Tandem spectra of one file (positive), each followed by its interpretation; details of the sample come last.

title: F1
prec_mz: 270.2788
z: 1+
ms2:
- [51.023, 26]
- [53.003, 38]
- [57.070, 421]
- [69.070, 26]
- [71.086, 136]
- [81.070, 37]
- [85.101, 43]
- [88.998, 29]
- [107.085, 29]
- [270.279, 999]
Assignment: Composition C17H36NO+; not identified further. Confidence 1.00. It comes off at 15.3 min.
Fragment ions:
270.279 precursor
107.085 C8H11+ (C9H25NO lost)
85.101 C6H13+ (C11H23NO lost)
81.070 C6H9+ (C11H27NO lost)
71.086 C5H11+ (C12H25NO lost)
69.070 C5H9+
57.070 C4H9+
51.023 C4H3+

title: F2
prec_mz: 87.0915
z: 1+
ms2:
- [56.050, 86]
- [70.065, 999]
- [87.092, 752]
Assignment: C4H11N2+; most likely C4H10N2 as [M+H]+. No structure assigned. Confidence 0.97. It comes off at 15.4 min.
Fragment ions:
87.092 precursor
70.065 C4H8N+ (NH3 lost)
56.050 C3H6N+ (CH5N lost)
Possible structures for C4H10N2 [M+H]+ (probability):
Piperazine, C1CNCCN1 49%
1-Aziridineethanamine, NCCN1CC1 4%
not listed 47%

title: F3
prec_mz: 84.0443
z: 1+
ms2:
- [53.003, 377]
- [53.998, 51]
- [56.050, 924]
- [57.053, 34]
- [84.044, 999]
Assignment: Composition C4H6NO+; not identified further. Confidence 1.00. It comes off at 15.1 min.
Fragment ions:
84.044 precursor
56.050 C3H6N+ (CO lost)
53.998 C2NO+ (C2H6 lost)
53.003 C3HO+ (CH5N lost)

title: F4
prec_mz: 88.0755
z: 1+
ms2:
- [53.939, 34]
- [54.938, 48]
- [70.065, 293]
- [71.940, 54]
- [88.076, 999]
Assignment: C4H10NO+; most likely C4H9NO as [M+H]+. No structure assigned. Confidence 0.96. It comes off at 15.1 min.
Fragment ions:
88.076 precursor
70.065 C4H8N+ (H2O lost)
Possible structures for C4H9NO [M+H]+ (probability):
Morpholine, C1COCCN1 25%
2-(1-Aziridinyl)ethanol, OCCN1CC1 8%
3-aminobutan-2-one, CC(=O)C(C)N 3%
not listed 64%

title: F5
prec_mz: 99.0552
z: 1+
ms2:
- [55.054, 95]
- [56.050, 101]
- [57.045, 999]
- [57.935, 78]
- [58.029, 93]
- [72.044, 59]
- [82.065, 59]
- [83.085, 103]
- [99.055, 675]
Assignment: C4H7N2O+; most likely C4H6N2O as [M+H]+. No structure assigned. Confidence 0.91. It comes off at 15.4 min.
Fragment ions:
99.055 precursor
72.044 C3H6NO+ (HCN lost)
58.029 C2H4NO+ (C2H3N lost)
57.045 C2H5N2+ (C2H2O lost)
56.050 C3H6N+ (HNCO lost)
Possible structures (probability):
N-cyano-N-methylacetamide, CC(=O)N(C)C#N as [M+H]+ 6%
CC(=O)NNC(C)=O as [M+H-H2O]+ 6%
not listed 88%

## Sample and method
Sample origin: Homo sapiens
MS platform: Q Exactive
Sample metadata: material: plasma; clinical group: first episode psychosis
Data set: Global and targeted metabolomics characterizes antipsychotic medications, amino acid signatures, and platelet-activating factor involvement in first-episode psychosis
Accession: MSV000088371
